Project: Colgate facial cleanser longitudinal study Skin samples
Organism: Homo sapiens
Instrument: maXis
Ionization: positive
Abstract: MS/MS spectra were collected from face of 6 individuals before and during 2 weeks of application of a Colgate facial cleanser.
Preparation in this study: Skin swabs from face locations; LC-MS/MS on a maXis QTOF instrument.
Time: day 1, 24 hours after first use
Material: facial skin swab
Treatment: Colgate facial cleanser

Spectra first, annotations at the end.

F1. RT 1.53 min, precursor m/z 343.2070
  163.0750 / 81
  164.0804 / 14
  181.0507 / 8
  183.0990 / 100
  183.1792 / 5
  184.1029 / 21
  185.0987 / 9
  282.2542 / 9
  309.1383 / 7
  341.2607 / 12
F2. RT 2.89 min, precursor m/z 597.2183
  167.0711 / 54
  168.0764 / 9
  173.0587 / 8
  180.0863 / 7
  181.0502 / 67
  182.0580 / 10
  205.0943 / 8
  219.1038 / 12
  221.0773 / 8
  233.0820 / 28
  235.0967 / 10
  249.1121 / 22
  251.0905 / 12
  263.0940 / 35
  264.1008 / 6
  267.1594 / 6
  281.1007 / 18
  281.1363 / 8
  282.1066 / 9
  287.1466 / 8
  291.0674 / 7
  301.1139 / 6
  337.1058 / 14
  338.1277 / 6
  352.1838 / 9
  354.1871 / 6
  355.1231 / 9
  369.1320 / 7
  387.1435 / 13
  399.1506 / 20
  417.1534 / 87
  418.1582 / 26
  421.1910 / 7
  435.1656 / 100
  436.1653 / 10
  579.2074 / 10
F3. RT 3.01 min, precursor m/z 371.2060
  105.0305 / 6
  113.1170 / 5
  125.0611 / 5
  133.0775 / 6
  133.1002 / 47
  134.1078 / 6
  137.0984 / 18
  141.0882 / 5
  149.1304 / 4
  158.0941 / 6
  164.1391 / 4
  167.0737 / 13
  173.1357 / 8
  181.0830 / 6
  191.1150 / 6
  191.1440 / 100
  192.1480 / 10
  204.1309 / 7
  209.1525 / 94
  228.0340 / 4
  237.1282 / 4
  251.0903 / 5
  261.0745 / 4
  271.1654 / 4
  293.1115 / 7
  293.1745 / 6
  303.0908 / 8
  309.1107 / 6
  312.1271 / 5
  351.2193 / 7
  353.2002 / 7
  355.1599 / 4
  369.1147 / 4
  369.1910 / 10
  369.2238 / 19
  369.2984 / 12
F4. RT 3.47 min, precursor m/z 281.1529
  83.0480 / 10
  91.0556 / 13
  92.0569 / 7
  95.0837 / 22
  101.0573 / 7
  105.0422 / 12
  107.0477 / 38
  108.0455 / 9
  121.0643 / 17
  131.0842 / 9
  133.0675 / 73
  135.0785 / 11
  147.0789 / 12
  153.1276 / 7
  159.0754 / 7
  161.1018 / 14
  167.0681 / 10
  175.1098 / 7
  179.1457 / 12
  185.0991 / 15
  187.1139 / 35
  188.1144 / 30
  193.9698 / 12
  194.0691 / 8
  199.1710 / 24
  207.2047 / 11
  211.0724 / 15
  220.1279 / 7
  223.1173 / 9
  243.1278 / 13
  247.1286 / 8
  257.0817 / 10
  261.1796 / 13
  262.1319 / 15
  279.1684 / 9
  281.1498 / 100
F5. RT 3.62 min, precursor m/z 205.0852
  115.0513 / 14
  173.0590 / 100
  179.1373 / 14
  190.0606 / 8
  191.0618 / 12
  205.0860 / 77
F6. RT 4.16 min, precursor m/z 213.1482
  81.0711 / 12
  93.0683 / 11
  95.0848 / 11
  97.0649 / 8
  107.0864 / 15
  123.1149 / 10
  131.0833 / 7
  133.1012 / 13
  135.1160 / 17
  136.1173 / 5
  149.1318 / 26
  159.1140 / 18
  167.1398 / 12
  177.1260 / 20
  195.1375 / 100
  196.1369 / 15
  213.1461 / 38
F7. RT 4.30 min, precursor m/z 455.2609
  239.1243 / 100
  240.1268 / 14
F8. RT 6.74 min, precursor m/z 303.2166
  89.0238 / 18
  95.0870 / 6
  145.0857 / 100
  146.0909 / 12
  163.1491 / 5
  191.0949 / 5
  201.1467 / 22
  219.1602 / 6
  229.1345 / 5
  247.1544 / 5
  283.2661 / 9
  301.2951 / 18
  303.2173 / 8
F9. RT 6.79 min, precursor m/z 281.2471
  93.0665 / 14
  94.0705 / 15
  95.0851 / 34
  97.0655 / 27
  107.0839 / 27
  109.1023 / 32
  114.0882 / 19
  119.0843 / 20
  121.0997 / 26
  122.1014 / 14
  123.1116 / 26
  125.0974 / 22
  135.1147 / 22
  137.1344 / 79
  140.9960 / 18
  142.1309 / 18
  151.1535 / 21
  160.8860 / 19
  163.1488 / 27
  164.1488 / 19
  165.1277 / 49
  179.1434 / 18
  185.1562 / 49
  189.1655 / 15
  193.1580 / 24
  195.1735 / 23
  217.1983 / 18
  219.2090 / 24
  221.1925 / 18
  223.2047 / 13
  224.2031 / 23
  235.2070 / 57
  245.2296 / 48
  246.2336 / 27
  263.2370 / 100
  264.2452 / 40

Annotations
F1 (343.2070): The ion is C16H32NaO6+.
Peak formulas, by exact mass: 183.0990 C8H16NaO3+ | 163.0750 C10H11O2+
F2 (597.2183): C28H37O14+; most likely C28H36O14 as [M+H]+. No structure assigned. Likely class: Lignan glycosides.
Peak formulas, by exact mass: 579.2074 C28H35O13+ | 435.1656 C22H27O9+ | 417.1534 C22H25O8+ | 399.1506 C15H27O12+ | 387.1435 C21H23O7+ | 369.1320 C21H21O6+ | 355.1231 C13H23O11+ | 301.1139 C10H21O10+ | 287.1466 C14H23O6+ | 281.1363 C15H21O5+ | 281.1007 C14H17O6+ | 267.1594 C15H23O4+ | 251.0905 C13H15O5+ | 249.1121 C14H17O4+ | 235.0967 C13H15O4+ | 233.0820 C13H13O4+ | 181.0502 C9H9O4+ | 173.0587 C11H9O2+ | 167.0711 C9H11O3+
F3 (371.2060): The ion is C19H31O7+.
Peak formulas, by exact mass: 293.1745 C17H25O4+ | 237.1282 C17H17O+ | 209.1525 C13H21O2+ | 191.1440 C13H19O+ | 133.1002 C10H13+
F4 (281.1529): No annotation.
F5 (205.0852): The ion is C12H13O3+. May be an in-source fragment.
Peak formulas, by exact mass: 205.0860 C12H13O3+ precursor | 173.0590 C11H9O2+
F6 (213.1482): Level 3: related to the [M+H]+ ion of Loliolide, CC1(C)CC(O)CC2(C)OC(=O)C=C12, with +CH4 (+16.0313 Da). Ion C12H21O3+, neutral C12H20O3. The scaffold is a hypothesis.
Peak formulas, by exact mass: 213.1461 C12H21O3+ precursor | 195.1375 C12H19O2+ | 177.1260 C12H17O+ | 149.1318 C11H17+ | 135.1160 C10H15+ | 133.1012 C10H13+ | 107.0864 C8H11+ | 95.0848 C7H11+ | 81.0711 C6H9+
F7 (455.2609): The ion is C22H40NaO8+.
Peak formulas, by exact mass: 239.1243 C11H20NaO4+
F8 (303.2166): C16H31O5+; most likely C16H30O5 as [M+H]+. No structure assigned.
Possible structures for C16H30O5 [M+H]+ (probability): dibutyl 2-butoxybutanedioate, CCCCOC(=O)CC(OCCCC)C(=O)OCCCC (0.50) | bis(2-methylpropyl) 2-(2-methylpropoxy)butanedioate, CC(C)COC(=O)CC(OCC(C)C)C(=O)OCC(C)C (0.15) | other (0.35)
Peak formulas, by exact mass: 303.2173 C16H31O5+ precursor | 247.1544 C12H23O5+ | 219.1602 C11H23O4+ | 201.1467 C11H21O3+ | 163.1491 C12H19+ | 145.0857 C7H13O3+ | 89.0238 C3H5O3+
F9 (281.2471): [M+H]+ of FA 18:2, C18H32O2.
Peak formulas, by exact mass: 263.2370 C18H31O+ | 235.2070 C16H27O+ | 223.2047 C15H27O+ | 219.2090 C16H27+ | 195.1735 C13H23O+ | 193.1580 C13H21O+ | 179.1434 C12H19O+ | 165.1277 C11H17O+ | 163.1488 C12H19+ | 121.0997 C9H13+ | 119.0843 C9H11+ | 109.1023 C8H13+ | 97.0655 C6H9O+ | 95.0851 C7H11+
